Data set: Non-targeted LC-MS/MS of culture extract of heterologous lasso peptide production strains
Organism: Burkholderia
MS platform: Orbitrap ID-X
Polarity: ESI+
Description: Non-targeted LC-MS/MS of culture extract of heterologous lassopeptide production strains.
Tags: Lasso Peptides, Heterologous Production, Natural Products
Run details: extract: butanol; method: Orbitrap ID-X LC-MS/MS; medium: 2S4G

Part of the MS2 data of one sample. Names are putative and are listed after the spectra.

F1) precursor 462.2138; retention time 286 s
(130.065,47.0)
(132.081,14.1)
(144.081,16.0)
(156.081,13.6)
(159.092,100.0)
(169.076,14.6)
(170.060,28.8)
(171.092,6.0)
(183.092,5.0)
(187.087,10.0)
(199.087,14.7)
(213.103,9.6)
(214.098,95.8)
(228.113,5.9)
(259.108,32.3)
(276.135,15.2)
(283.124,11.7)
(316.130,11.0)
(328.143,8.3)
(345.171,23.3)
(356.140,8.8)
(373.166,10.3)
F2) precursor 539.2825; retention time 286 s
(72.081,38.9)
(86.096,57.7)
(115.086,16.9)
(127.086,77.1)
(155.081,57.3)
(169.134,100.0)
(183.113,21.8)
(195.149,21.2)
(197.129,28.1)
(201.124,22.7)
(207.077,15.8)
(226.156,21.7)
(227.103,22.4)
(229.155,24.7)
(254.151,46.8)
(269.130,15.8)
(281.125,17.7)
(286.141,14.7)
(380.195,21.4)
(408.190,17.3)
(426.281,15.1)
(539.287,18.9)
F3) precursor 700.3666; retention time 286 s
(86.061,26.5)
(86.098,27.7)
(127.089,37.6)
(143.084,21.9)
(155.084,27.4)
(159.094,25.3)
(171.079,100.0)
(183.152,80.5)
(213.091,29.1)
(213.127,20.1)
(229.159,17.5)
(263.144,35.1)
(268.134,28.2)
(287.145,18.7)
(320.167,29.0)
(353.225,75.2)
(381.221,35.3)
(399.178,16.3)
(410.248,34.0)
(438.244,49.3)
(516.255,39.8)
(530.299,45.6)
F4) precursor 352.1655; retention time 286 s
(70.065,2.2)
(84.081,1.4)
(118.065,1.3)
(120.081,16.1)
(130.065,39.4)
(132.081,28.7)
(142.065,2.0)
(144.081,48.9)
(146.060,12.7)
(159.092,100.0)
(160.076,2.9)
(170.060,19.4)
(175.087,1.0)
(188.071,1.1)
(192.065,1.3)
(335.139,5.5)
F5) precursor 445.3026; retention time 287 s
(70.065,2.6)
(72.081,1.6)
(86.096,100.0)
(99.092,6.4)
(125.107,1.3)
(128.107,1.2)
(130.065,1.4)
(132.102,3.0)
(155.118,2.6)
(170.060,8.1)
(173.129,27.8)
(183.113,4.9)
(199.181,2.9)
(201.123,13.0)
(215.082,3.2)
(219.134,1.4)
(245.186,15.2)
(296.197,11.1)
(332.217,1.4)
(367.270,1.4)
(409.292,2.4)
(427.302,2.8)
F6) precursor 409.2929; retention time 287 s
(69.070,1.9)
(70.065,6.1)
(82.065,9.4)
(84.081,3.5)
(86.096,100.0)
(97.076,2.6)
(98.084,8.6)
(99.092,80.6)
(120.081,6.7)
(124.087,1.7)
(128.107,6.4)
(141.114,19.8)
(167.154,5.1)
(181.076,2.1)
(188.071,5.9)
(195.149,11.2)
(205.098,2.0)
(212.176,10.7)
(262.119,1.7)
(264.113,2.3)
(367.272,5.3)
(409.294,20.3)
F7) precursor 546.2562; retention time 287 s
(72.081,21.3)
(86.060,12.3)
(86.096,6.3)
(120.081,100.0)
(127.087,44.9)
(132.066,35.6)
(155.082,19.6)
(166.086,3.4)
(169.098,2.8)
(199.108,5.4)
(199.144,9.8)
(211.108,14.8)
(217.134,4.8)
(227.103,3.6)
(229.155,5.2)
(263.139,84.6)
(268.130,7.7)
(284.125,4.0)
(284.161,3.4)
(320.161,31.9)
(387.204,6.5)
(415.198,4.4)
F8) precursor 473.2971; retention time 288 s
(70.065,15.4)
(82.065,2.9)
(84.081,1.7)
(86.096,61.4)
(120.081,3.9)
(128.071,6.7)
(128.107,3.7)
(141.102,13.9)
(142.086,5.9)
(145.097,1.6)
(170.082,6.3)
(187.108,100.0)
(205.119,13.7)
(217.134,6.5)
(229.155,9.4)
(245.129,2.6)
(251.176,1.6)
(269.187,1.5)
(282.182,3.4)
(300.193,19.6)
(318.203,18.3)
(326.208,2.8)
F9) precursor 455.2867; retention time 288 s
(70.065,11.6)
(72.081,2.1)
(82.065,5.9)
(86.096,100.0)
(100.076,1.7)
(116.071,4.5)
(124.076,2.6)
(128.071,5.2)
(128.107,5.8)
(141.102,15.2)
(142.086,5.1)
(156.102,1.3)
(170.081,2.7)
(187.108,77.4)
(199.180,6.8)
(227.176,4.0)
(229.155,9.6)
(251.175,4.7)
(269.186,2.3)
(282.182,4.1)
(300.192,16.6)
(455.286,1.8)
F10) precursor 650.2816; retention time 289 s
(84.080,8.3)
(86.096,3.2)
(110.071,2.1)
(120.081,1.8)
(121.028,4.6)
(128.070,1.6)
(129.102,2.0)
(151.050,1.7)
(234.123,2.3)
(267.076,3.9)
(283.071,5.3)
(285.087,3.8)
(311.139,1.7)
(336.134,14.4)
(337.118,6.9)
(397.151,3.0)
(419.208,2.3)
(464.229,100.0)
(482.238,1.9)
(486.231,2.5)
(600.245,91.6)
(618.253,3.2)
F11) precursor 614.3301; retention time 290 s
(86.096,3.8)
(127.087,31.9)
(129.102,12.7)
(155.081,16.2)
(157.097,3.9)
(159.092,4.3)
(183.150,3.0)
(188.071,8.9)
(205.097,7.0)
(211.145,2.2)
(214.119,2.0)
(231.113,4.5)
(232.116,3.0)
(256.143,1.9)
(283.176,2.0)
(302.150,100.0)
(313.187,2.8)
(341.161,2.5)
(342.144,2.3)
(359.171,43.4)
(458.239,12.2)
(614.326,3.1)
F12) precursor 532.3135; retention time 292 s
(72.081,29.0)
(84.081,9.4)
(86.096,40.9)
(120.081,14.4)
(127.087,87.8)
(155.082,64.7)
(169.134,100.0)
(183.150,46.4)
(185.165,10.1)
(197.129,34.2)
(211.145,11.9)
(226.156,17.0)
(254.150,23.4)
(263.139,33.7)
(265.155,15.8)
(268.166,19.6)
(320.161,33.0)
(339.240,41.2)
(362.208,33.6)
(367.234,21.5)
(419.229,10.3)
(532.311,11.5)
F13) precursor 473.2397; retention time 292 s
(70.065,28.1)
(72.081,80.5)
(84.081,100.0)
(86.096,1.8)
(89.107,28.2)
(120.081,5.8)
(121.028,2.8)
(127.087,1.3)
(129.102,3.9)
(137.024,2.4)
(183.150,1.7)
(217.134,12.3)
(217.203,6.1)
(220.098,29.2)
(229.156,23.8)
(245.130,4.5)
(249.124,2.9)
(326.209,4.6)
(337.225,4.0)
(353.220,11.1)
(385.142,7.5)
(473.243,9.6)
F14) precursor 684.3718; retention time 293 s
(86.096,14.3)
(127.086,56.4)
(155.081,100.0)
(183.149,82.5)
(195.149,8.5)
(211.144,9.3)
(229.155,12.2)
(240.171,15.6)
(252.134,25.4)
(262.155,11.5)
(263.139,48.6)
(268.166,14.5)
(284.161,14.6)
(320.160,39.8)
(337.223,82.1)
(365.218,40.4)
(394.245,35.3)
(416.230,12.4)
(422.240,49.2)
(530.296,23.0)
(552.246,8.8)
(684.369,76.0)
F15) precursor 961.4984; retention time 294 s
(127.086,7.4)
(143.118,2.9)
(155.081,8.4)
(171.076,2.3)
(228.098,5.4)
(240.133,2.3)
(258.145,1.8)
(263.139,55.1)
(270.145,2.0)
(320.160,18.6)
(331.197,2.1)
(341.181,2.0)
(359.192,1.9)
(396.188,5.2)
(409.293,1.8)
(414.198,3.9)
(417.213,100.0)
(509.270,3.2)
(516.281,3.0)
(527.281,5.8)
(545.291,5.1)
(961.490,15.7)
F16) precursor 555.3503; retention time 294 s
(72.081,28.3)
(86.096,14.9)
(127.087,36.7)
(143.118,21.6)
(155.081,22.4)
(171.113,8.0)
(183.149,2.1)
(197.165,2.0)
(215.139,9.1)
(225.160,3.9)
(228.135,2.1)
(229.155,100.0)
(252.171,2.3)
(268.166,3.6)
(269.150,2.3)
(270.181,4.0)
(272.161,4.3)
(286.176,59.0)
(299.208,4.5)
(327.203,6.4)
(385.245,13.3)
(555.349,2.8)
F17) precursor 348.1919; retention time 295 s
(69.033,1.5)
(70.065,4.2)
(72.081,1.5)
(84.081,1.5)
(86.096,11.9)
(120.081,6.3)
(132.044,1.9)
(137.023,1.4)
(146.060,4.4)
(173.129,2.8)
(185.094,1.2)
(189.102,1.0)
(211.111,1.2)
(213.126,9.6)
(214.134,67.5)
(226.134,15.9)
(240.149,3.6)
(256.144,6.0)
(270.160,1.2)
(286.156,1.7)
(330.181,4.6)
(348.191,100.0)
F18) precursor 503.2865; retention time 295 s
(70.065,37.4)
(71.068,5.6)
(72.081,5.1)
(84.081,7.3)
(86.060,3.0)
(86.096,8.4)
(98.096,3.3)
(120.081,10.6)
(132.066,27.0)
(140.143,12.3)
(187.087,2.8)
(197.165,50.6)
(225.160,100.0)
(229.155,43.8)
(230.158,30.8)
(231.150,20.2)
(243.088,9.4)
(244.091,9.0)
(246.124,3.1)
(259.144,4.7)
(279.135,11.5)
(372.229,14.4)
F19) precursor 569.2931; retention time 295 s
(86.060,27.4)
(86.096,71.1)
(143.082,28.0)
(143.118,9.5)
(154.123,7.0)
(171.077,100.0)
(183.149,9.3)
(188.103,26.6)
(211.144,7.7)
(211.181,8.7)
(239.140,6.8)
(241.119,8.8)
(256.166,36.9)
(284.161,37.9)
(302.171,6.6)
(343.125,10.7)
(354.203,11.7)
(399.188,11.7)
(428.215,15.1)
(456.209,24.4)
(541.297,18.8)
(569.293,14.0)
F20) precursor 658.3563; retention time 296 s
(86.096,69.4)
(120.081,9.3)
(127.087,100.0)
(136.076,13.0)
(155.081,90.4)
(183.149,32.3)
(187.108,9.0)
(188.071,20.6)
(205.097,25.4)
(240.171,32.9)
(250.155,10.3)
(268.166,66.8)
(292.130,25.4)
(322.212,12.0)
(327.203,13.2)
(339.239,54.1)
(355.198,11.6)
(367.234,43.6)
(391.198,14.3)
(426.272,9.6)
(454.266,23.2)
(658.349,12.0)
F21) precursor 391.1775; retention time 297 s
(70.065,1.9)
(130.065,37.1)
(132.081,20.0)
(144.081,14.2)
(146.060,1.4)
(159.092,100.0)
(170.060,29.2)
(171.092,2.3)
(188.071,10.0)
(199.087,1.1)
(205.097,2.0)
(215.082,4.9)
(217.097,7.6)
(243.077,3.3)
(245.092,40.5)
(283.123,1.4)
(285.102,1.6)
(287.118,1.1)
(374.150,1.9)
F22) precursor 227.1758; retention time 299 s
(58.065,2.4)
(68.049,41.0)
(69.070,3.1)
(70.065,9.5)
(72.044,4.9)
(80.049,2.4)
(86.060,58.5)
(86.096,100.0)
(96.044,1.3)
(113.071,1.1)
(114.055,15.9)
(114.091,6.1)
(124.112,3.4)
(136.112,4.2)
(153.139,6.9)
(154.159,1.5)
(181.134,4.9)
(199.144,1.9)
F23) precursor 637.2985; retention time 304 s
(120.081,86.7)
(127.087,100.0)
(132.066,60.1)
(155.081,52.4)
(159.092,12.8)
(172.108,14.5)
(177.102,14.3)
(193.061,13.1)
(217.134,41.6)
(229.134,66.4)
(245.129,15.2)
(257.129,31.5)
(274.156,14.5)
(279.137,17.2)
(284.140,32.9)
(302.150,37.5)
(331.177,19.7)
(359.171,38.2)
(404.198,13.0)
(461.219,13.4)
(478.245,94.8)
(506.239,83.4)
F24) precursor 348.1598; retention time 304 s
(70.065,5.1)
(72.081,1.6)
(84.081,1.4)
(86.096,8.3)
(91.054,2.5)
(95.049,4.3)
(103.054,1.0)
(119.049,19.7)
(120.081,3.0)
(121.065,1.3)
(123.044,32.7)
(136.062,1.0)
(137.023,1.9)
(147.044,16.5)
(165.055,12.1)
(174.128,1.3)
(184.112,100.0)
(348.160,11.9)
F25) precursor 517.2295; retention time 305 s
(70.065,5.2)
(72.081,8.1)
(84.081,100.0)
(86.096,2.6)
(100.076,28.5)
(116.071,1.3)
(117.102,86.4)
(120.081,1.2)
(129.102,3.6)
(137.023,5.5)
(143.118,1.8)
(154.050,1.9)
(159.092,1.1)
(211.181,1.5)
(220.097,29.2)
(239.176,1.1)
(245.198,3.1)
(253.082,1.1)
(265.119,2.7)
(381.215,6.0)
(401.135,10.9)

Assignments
F1 (462.2138): Ion C25H28N5O4+, likely [M+H]+ of C25H27N5O4; structure open. Class: Polypeptides.
Peaks: 130.065: C9H8N+; 132.081: C9H10N+; 144.081: C10H10N+; 156.081: C11H10N+; 159.092: C10H11N2+; 169.076: C11H9N2+; 170.060: C11H8NO+; 171.092: C11H11N2+; 183.092: C12H11N2+; 187.087: C11H11N2O+; 199.087: C12H11N2O+; 213.103: C13H13N2O+; 214.098: C12H12N3O+; 228.113: C13H14N3O+; 259.108: C14H15N2O3+; 276.135: C14H18N3O3+ (C11H10N2O lost); 283.124: C20H15N2+ (C5H13N3O4 lost); 316.130: C16H18N3O4+ (C9H10N2 lost); 345.171: C21H21N4O+ (C4H7NO3 lost); 356.140: C22H18N3O2+ (C3H10N2O2 lost); 373.166: C22H21N4O2+ (C3H7NO2 lost)
Chance of each structure for C25H27N5O4 [M+H]+: 0.50 CC(NC(=O)C(Cc1c[nH]c2ccccc12)NC(=O)C(N)Cc1c[nH]c2ccccc12)C(=O)O; 0.50 not listed
F2 (539.2825): Ion C24H39N6O8+, likely [M+H]+ of C24H38N6O8; structure open.
Peaks: 72.081: C4H10N+; 86.096: C5H12N+; 115.086: C5H11N2O+; 127.086: C6H11N2O+; 155.081: C7H11N2O2+; 169.134: C9H17N2O+; 183.113: C9H15N2O2+; 195.149: C11H19N2O+; 197.129: C10H17N2O2+; 201.124: C9H17N2O3+; 207.077: C10H11N2O3+; 226.156: C11H20N3O2+; 227.103: C10H15N2O4+; 229.155: C11H21N2O3+; 254.151: C12H20N3O3+; 269.130: C16H17N2O2+; 281.125: C12H17N4O4+; 380.195: C19H28N2O6+•; 539.287: C24H39N6O8+ (precursor)
F3 (700.3666): Unknown.
F4 (352.1655): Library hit: Trp-Phe; C20H21N3O3; [M+H]+; NC(Cc1c[nH]c2ccccc12)C(=O)NC(Cc1ccccc1)C(=O)O. Isomers are not excluded.
Peaks: 118.065: C8H8N+ (*c1c[nH]c2ccccc12); 120.081: C8H10N+ phenylalanine immonium; 130.065: C9H8N+ indolylmethyl (quinolinium); 132.081: C9H10N+ (*Cc1c[nH]c2ccccc12); 142.065: C10H8N+; 144.081: C10H10N+; 146.060: C9H8NO+; 159.092: C10H11N2+ tryptophan immonium; 160.076: C10H10NO+ (C10H12N2O2 lost); 170.060: C11H8NO+ (C9H14N2O2 lost); 175.087: C10H11N2O+ (C10H11NO2 lost); 188.071: C11H10NO2+ (C9H12N2O lost); 192.065: C10H10NO3+ (*C(=O)NC(Cc1ccccc1)C(=O)O); 335.139: C20H19N2O3+ (NH3 lost)
F5 (445.3026): Ion C21H41N4O6+, likely [M+H]+ of C21H40N4O6; structure open.
Peaks: 86.096: C5H12N+; 99.092: C5H11N2+; 170.060: C11H8NO+; 173.129: C8H17N2O2+; 183.113: C9H15N2O2+; 201.123: C9H17N2O3+; 245.186: C12H25N2O3+; 296.197: C15H26N3O3+ (C6H15NO3 lost)
F6 (409.2929): Level 3: related to the [M+H]+ ion of leupeptin, CC(=O)NC(CC(C)C)C(=O)NC(CC(C)C)C(=O)NC(C=O)CCCN=C(N)N, with -H2O (-18.0106 Da). Ion formula C20H37N6O3+. Most simply water lost: an anhydro form, or an in-source dehydration ion of the same compound, position undetermined. The formula is firmer than the structure.
Peaks: 82.065: C5H8N+; 86.096: C5H12N+; 99.092: C5H11N2+; 124.087: C6H10N3+; 128.107: C7H14NO+; 141.114: C6H13N4+; 167.154: C10H19N2+; 195.149: C11H19N2O+; 212.176: C11H22N3O+ (C9H15N3O2 lost); 367.272: C19H35N4O3+ (CH2N2 lost); 409.294: C20H37N6O3+ (precursor)
F7 (546.2562): Ion C26H36N5O8+, likely [M+H]+ of C26H35N5O8; structure open.
Peaks: 72.081: C4H10N+; 86.060: C4H8NO+; 86.096: C5H12N+; 120.081: C8H10N+; 127.087: C6H11N2O+; 132.066: C5H10NO3+; 155.082: C7H11N2O2+; 199.108: C9H15N2O3+; 199.144: C10H19N2O2+; 211.108: C10H15N2O3+; 217.134: C13H17N2O+; 229.155: C11H21N2O3+; 263.139: C14H19N2O3+; 268.130: C12H18N3O4+; 284.125: C12H18N3O5+; 320.161: C16H22N3O4+; 387.204: C20H27N4O4+ (C6H9NO4 lost); 415.198: C21H27N4O5+ (C5H9NO3 lost)
F8 (473.2971): Ion C22H41N4O7+, likely [M+H]+ of C22H40N4O7; structure open.
Peaks: 70.065: C4H8N+; 86.096: C5H12N+; 128.071: C6H10NO2+; 141.102: C7H13N2O+; 142.086: C7H12NO2+; 170.082: C8H12NO3+; 187.108: C8H15N2O3+; 205.119: C8H17N2O4+; 217.134: C13H17N2O+; 229.155: C11H21N2O3+; 300.193: C14H26N3O4+ (C8H15NO3 lost); 318.203: C14H28N3O5+ (C8H13NO2 lost)
F9 (455.2867): Composition C22H39N4O6+; not identified further. Another ion of the same compound would help confirm this.
Peaks: 70.065: C4H8N+; 82.065: C5H8N+; 86.096: C5H12N+; 116.071: C5H10NO2+; 128.071: C6H10NO2+; 128.107: C7H14NO+; 141.102: C7H13N2O+; 142.086: C7H12NO2+; 187.108: C8H15N2O3+; 199.180: C11H23N2O+; 229.155: C11H21N2O3+; 251.175: C14H23N2O2+; 282.182: C14H24N3O3+ (C8H15NO3 lost); 300.192: C14H26N3O4+ (C8H13NO2 lost); 455.286: C22H39N4O6+ (precursor)
F10 (650.2816): Unknown.
F11 (614.3301): Ion C30H44N7O7+, likely [M+H]+ of C30H43N7O7; structure open.
Peaks: 127.087: C6H11N2O+; 129.102: C6H13N2O+; 155.081: C7H11N2O2+; 159.092: C10H11N2+; 188.071: C11H10NO2+; 205.097: C11H13N2O2+; 231.113: C13H15N2O2+; 302.150: C16H20N3O3+; 359.171: C18H23N4O4+; 458.239: C23H32N5O5+ (C7H12N2O2 lost); 614.326: C30H44N7O7+ (precursor)
F12 (532.3135): Ion C27H42N5O6+, likely [M+H]+ of C27H41N5O6; structure open.
Peaks: 72.081: C4H10N+; 84.081: C5H10N+; 86.096: C5H12N+; 120.081: C8H10N+; 127.087: C6H11N2O+; 155.082: C7H11N2O2+; 169.134: C9H17N2O+; 183.150: C10H19N2O+; 185.165: C10H21N2O+; 197.129: C10H17N2O2+; 211.145: C11H19N2O2+; 226.156: C11H20N3O2+; 254.150: C12H20N3O3+; 263.139: C14H19N2O3+; 265.155: C14H21N2O3+; 268.166: C13H22N3O3+; 320.161: C16H22N3O4+; 339.240: C17H31N4O3+ (C10H11NO3 lost); 362.208: C19H28N3O4+ (C8H14N2O2 lost); 367.234: C18H31N4O4+ (C9H11NO2 lost); 419.229: C21H31N4O5+ (C6H11NO lost); 532.311: C27H42N5O6+ (precursor)
F13 (473.2397): Ion C24H33N4O6+, likely [M+H]+ of C24H32N4O6; structure open. Class: Benzene and substituted derivatives.
Peaks: 70.065: C4H8N+; 72.081: C4H10N+; 84.081: C5H10N+; 89.107: C4H13N2+; 120.081: C8H10N+; 217.134: C13H17N2O+; 217.203: C10H25N4O+; 220.098: C12H14NO3+; 229.156: C11H21N2O3+; 245.130: C14H17N2O2+; 473.243: C24H33N4O6+ (precursor)
Chance of each structure for C24H32N4O6 [M+H]+: 0.16 NCCCCNC(=O)C(CCCCNC(=O)c1ccccc1O)NC(=O)c1cccc(O)c1O (in silico); 0.05 NCCCCNC(=O)C(CCCCNC(=O)c1cccc(O)c1O)NC(=O)c1ccccc1O (in silico); 0.79 not listed
F14 (684.3718): Ion C34H50N7O8+, likely [M+H]+ of C34H49N7O8; structure open.
Peaks: 86.096: C5H12N+; 127.086: C6H11N2O+; 155.081: C7H11N2O2+; 183.149: C10H19N2O+; 195.149: C11H19N2O+; 211.144: C11H19N2O2+; 229.155: C11H21N2O3+; 240.171: C12H22N3O2+; 252.134: C12H18N3O3+; 262.155: C14H20N3O2+; 263.139: C14H19N2O3+; 268.166: C13H22N3O3+; 320.160: C16H22N3O4+; 422.240: C20H32N5O5+; 530.296: C27H40N5O6+ (C7H10N2O2 lost); 552.246: C28H34N5O7+ (C6H16N2O lost); 684.369: C34H50N7O8+ (precursor)
Chance of each structure for C34H49N7O8 [M+H]+: 0.06 CC(C)CC(NC(=O)C1CCCN1C(=O)CNC(=O)C1CCCN1)C(=O)NCC(=O)N1CCCC1C(=O)NC(Cc1ccccc1)C(=O)O (in silico); 0.06 CCC(C)C(NC(=O)C1CCCN1C(=O)CNC(=O)C1CCCN1)C(=O)NCC(=O)N1CCCC1C(=O)NC(Cc1ccccc1)C(=O)O (in silico); 0.88 not listed
F15 (961.4984): Not annotated.
F16 (555.3503): Ion C26H47N6O7+, likely [M+H]+ of C26H46N6O7; structure open.
Peaks: 72.081: C4H10N+; 86.096: C5H12N+; 127.087: C6H11N2O+; 143.118: C7H15N2O+; 155.081: C7H11N2O2+; 171.113: C8H15N2O2+; 215.139: C10H19N2O3+; 229.155: C11H21N2O3+; 272.161: C12H22N3O4+; 286.176: C13H24N3O4+; 299.208: C14H27N4O3+; 327.203: C15H27N4O4+; 385.245: C18H33N4O5+ (C8H14N2O2 lost); 555.349: C26H47N6O7+ (precursor)
F17 (348.1919): Tentative composition C18H26N3O4+. Another ion of the same compound would help confirm this.
Peaks: 70.065: C4H8N+; 86.096: C5H12N+; 120.081: C8H10N+; 146.060: C9H8NO+; 173.129: C8H17N2O2+ (C10H9NO2 lost); 213.126: C13H15N3+•; 214.134: C13H16N3+ (C5H10O4 lost); 226.134: C14H16N3+ (C4H10O4 lost); 240.149: C15H18N3+ (C3H8O4 lost); 256.144: C15H18N3O+ (C3H8O3 lost); 330.181: C18H24N3O3+ (H2O lost); 348.191: C18H26N3O4+ (precursor)
F18 (503.2865): Ion C26H39N4O6+, likely [M+H]+ of C26H38N4O6; structure open.
Peaks: 70.065: C4H8N+; 72.081: C4H10N+; 84.081: C5H10N+; 86.096: C5H12N+; 120.081: C8H10N+; 132.066: C5H10NO3+; 140.143: C9H18N+; 197.165: C11H21N2O+; 225.160: C12H21N2O2+; 229.155: C11H21N2O3+; 231.150: C14H19N2O+; 243.088: C12H11N4O2+; 259.144: C15H19N2O2+; 279.135: C14H19N2O4+; 372.229: C21H30N3O3+ (C5H9NO3 lost)
F19 (569.2931): Ion C25H41N6O9+, likely [M+H]+ of C25H40N6O9; structure open.
Peaks: 86.060: C4H8NO+; 86.096: C5H12N+; 143.082: C6H11N2O2+; 143.118: C7H15N2O+; 154.123: C9H16NO+; 171.077: C7H11N2O3+; 183.149: C10H19N2O+; 188.103: C7H14N3O3+; 211.144: C11H19N2O2+; 211.181: C12H23N2O+; 239.140: C12H19N2O3+; 241.119: C11H17N2O4+; 256.166: C12H22N3O3+; 284.161: C13H22N3O4+; 302.171: C13H24N3O5+; 343.125: C13H19N4O7+; 354.203: C17H28N3O5+; 399.188: C17H27N4O7+ (C8H14N2O2 lost); 428.215: C18H30N5O7+ (C7H11NO2 lost); 456.209: C19H30N5O8+ (C6H11NO lost); 541.297: C24H41N6O8+ (CO lost); 569.293: C25H41N6O9+ (precursor)
F20 (658.3563): Ion C32H48N7O8+, likely [M+H]+ of C32H47N7O8; structure open.
Peaks: 86.096: C5H12N+; 120.081: C8H10N+; 127.087: C6H11N2O+; 136.076: C8H10NO+; 155.081: C7H11N2O2+; 183.149: C10H19N2O+; 187.108: C8H15N2O3+; 188.071: C11H10NO2+; 205.097: C11H13N2O2+; 240.171: C12H22N3O2+; 250.155: C13H20N3O2+; 268.166: C13H22N3O3+; 322.212: C17H28N3O3+; 355.198: C16H27N4O5+; 391.198: C19H27N4O5+; 426.272: C20H36N5O5+; 454.266: C21H36N5O6+; 658.349: C32H48N7O8+ (precursor)
F21 (391.1775): Putatively H-trp-trp-oh (C22H22N4O3, [M+H]+): NC(Cc1c[nH]c2ccccc12)C(=O)NC(Cc1c[nH]c2ccccc12)C(=O)O Stereochemistry is not determined.
Peaks: 130.065: C9H8N+ indolylmethyl (quinolinium); 132.081: C9H10N+ (*Cc1c[nH]c2ccccc12); 144.081: C10H10N+; 146.060: C9H8NO+; 159.092: C10H11N2+ tryptophan immonium; 170.060: C11H8NO+; 171.092: C11H11N2+; 188.071: C11H10NO2+ (*C(Cc1c[nH]c2ccccc12)C(=O)O); 199.087: C12H11N2O+ (C10H12N2O2 lost); 205.097: C11H13N2O2+ (*NC(Cc1c[nH]c2ccccc12)C(=O)O); 215.082: C12H11N2O2+ (C10H12N2O lost); 217.097: C12H13N2O2+ (C10H10N2O lost); 243.077: C13H11N2O3+ (C9H12N2 lost); 245.092: C13H13N2O3+ (C9H10N2 lost); 283.123: C20H15N2+ (C2H8N2O3 lost); 285.102: C19H13N2O+ (C3H10N2O2 lost); 374.150: C22H20N3O3+ (NH3 lost)
F22 (227.1758): Composition C12H23N2O2+; not identified further.
Peaks: 68.049: C4H6N+ (C8H17NO2 lost); 70.065: C4H8N+ (C8H15NO2 lost); 72.044: C3H6NO+ (C9H17NO lost); 86.060: C4H8NO+ (C8H15NO lost); 86.096: C5H12N+ (C7H11NO2 lost); 114.055: C5H8NO2+ (C7H15N lost); 114.091: C6H12NO+ (C6H11NO lost); 136.112: C9H14N+ (C3H9NO2 lost); 153.139: C9H17N2+ (C3H6O2 lost); 181.134: C10H17N2O+ (C2H6O lost)
F23 (637.2985): Ion C32H41N6O8+, likely [M+H]+ of C32H40N6O8; structure open.
Peaks: 120.081: C8H10N+; 127.087: C6H11N2O+; 132.066: C5H10NO3+; 155.081: C7H11N2O2+; 159.092: C10H11N2+; 172.108: C7H14N3O2+; 177.102: C10H13N2O+; 193.061: C9H9N2O3+; 217.134: C13H17N2O+; 229.134: C14H17N2O+; 245.129: C14H17N2O2+; 257.129: C15H17N2O2+; 274.156: C15H20N3O2+; 279.137: C19H19O2+; 284.140: C16H18N3O2+; 302.150: C16H20N3O3+; 331.177: C17H23N4O3+; 404.198: C24H26N3O3+; 506.239: C27H32N5O5+ (C5H9NO3 lost)
Chance of each structure for C32H40N6O8 [M+H]+: 0.12 NCC(=O)N1CCCC1C(=O)NC(Cc1ccccc1)C(=O)NCC(=O)NC(Cc1ccccc1)C(=O)N1CC(O)CC1C(=O)O (in silico); 0.88 not listed
F24 (348.1598): Tentative composition C22H22NO3+.
Peaks: 70.065: C4H8N+; 86.096: C5H12N+; 95.049: C6H7O+; 119.049: C8H7O+; 123.044: C7H7O2+; 147.044: C9H7O2+; 165.055: C9H9O3+ (C13H13N lost); 184.112: C13H14N+ (C9H8O3 lost); 348.160: C22H22NO3+ (precursor)
F25 (517.2295): Ion C25H33N4O8+, likely [M+H]+ of C25H32N4O8; structure open.
Peaks: 70.065: C4H8N+; 72.081: C4H10N+; 84.081: C5H10N+; 100.076: C5H10NO+; 117.102: C5H13N2O+; 137.023: C7H5O3+; 220.097: C12H14NO3+; 401.135: C20H21N2O7+ (C5H12N2O lost)
Chance of each structure for C25H32N4O8 [M+H]+: 0.05 CC(=O)NCCCNC(=O)C(CCCCNC(=O)c1cccc(O)c1O)NC(=O)c1cccc(O)c1O (in silico); 0.05 O=CNCCCCNC(=O)C(CCCCNC(=O)c1cccc(O)c1O)NC(=O)c1cccc(O)c1O (in silico); 0.90 not listed
